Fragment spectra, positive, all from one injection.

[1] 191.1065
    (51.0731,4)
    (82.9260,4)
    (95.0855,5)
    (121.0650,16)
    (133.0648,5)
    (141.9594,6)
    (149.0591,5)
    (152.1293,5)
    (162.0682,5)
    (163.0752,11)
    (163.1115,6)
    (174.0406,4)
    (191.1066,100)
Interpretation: The ion is C12H15O2+. Estimated probability 0.94. Eluted at 7.9 min.
Possible structures for C12H14O2 [M+H]+ (probability): 6-propyl-1,4a-dihydroisochromen-7-one, CCCC1=CC2C=COCC2=CC1=O (10%); other (90%)
Annotated peaks: 95.0855 C7H11+ (C5H4O2 lost); 121.0650 C8H9O+ (C4H6O lost); 133.0648 C9H9O+ (C3H6O lost); 149.0591 C9H9O2+ (C3H6 lost); 162.0682 C10H10O2+•; 163.0752 C10H11O2+ (C2H4 lost); 163.1115 C11H15O+ (CO lost); 191.1066 C12H15O2+ (precursor)

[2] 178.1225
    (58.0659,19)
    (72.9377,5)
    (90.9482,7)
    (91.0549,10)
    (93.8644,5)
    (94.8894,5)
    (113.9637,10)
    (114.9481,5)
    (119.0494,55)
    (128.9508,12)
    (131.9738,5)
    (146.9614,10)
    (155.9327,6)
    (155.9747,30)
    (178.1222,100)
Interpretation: The ion is C11H16NO+. Estimated probability 1.00. Eluted at 8.2 min.
Possible structures for C11H16NO [M]+ (probability): (2-formylphenyl)methyl-trimethylazanium, C[N+](C)(C)Cc1ccccc1C=O (28%); trimethyl(phenacyl)azanium, C[N+](C)(C)CC(=O)c1ccccc1 (17%); (3-formylphenyl)methyl-trimethylazanium, C[N+](C)(C)Cc1cccc(C=O)c1 (11%); (4-formylphenyl)methyl-trimethylazanium, C[N+](C)(C)Cc1ccc(C=O)cc1 (7%); other (37%)
Annotated peaks: 58.0659 C3H8N+; 91.0549 C7H7+ (C4H9NO lost); 119.0494 C8H7O+ (C3H9N lost); 178.1222 C11H16NO+ (precursor)

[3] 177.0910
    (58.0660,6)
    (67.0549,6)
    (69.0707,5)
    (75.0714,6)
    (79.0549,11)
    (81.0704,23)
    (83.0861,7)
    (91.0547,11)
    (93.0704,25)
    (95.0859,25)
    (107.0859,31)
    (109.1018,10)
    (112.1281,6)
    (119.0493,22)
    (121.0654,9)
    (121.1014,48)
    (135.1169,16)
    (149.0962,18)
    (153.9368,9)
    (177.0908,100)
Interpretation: The ion is C11H13O2+. Estimated probability 0.99. Eluted at 6.9 min.
Annotated peaks: 67.0549 C5H7+; 69.0707 C5H9+; 79.0549 C6H7+ (C5H6O2 lost); 81.0704 C6H9+ (C5H4O2 lost); 91.0547 C7H7+ (C4H6O2 lost); 93.0704 C7H9+ (C4H4O2 lost); 95.0859 C7H11+ (C4H2O2 lost); 107.0859 C8H11+ (C3H2O2 lost); 119.0493 C8H7O+ (C3H6O lost); 121.0654 C8H9O+ (C3H4O lost); 121.1014 C9H13+ (C2O2 lost); 149.0962 C10H13O+ (CO lost); 177.0908 C11H13O2+ (precursor)

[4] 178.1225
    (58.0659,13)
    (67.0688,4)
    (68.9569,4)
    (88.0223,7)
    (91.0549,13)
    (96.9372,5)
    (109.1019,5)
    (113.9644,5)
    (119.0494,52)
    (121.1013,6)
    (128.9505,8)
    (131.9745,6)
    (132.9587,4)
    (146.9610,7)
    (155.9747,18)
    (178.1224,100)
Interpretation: The ion is C11H16NO+. Estimated probability 1.00. Eluted at 7.2 min.
Possible structures for C11H16NO [M]+ (probability): (2-formylphenyl)methyl-trimethylazanium, C[N+](C)(C)Cc1ccccc1C=O (28%); trimethyl(phenacyl)azanium, C[N+](C)(C)CC(=O)c1ccccc1 (17%); (3-formylphenyl)methyl-trimethylazanium, C[N+](C)(C)Cc1cccc(C=O)c1 (11%); (4-formylphenyl)methyl-trimethylazanium, C[N+](C)(C)Cc1ccc(C=O)cc1 (7%); other (37%)
Annotated peaks: 58.0659 C3H8N+; 91.0549 C7H7+ (C4H9NO lost); 109.1019 C8H13+ (C3H3NO lost); 119.0494 C8H7O+ (C3H9N lost); 121.1013 C9H13+ (C2H3NO lost); 178.1224 C11H16NO+ (precursor)

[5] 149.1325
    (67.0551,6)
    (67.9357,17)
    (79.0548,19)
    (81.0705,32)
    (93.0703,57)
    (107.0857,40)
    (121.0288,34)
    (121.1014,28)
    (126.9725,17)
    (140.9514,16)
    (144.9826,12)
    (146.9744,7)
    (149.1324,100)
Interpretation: The ion is C11H17+. Estimated probability 1.00. Eluted at 7.8 min.
Annotated peaks: 67.0551 C5H7+ (C6H10 lost); 79.0548 C6H7+ (C5H10 lost); 81.0705 C6H9+ (C5H8 lost); 93.0703 C7H9+ (C4H8 lost); 107.0857 C8H11+ (C3H6 lost); 121.1014 C9H13+ (C2H4 lost); 149.1324 C11H17+ (precursor)

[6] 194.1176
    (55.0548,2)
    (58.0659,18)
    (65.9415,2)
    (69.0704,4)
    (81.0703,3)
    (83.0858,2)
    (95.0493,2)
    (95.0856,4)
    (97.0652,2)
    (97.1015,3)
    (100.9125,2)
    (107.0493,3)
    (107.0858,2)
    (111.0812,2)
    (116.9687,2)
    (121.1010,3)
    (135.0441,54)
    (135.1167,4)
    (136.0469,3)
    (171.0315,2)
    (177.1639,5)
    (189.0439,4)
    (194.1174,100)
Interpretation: The ion is C11H16NO2+. Estimated probability 1.00. Eluted at 6.9 min.
Possible structures for C11H16NO2 [M]+ (probability): (4-carboxyphenyl)methyl-trimethylazanium, C[N+](C)(C)Cc1ccc(C(=O)O)cc1 (30%); other (70%)
Annotated peaks: 58.0659 C3H8N+; 69.0704 C5H9+; 81.0703 C6H9+; 95.0856 C7H11+ (C4H5NO2 lost); 97.1015 C7H13+ (C4H3NO2 lost); 107.0493 C7H7O+ (C4H9NO lost); 111.0812 C7H11O+ (C4H5NO lost); 121.1010 C9H13+ (C2H3NO2 lost); 135.0441 C8H7O2+ (C3H9N lost); 135.1167 C10H15+ (CHNO2 lost); 194.1174 C11H16NO2+ (precursor)

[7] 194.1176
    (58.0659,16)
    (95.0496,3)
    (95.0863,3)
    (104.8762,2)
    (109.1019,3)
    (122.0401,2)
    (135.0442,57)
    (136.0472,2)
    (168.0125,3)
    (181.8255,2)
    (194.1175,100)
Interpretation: C11H16NO2+; most likely C11H15NO2 as [M+H]+. No structure assigned. Estimated probability 0.94. Eluted at 7.9 min.
Annotated peaks: 58.0659 C3H8N+; 95.0496 C6H7O+ (C5H9NO lost); 95.0863 C7H11+ (C4H5NO2 lost); 109.1019 C8H13+ (C3H3NO2 lost); 135.0442 C8H7O2+ (C3H9N lost); 194.1175 C11H16NO2+ (precursor)

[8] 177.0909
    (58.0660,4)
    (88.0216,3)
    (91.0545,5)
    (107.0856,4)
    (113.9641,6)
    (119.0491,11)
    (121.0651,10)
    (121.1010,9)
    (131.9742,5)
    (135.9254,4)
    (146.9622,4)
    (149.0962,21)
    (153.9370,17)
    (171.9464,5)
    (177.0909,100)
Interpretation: The ion is C11H13O2+. Estimated probability 0.99. Eluted at 7.9 min.
Possible structures for C11H12O2 [M+H]+ (probability): Allyl phenylacetate, C=CCOC(=O)Cc1ccccc1 (21%); 3-(4-methoxyphenyl)-2-methylprop-2-enal, COc1ccc(C=C(C)C=O)cc1 (8%); other (71%)
Annotated peaks: 91.0545 C7H7+ (C4H6O2 lost); 107.0856 C8H11+ (C3H2O2 lost); 119.0491 C8H7O+ (C3H6O lost); 121.0651 C8H9O+ (C3H4O lost); 121.1010 C9H13+ (C2O2 lost); 149.0962 C10H13O+ (CO lost); 177.0909 C11H13O2+ (precursor)

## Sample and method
Sample origin: Rattus norvegicus
Acquired on: Q Exactive
Strain: Sprague Dawley
Material: feces
Sleep: ad libitum
Time: time point 3
Treatment: prebiotic diet (GOS and polydextrose)
Method: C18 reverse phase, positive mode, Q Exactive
Latitude and longitude as deposited: 42.06 N, 87.67 W
Extract: methanol-water methanol-water (1:1)
Study: ONR Primary - Stool and Plasma
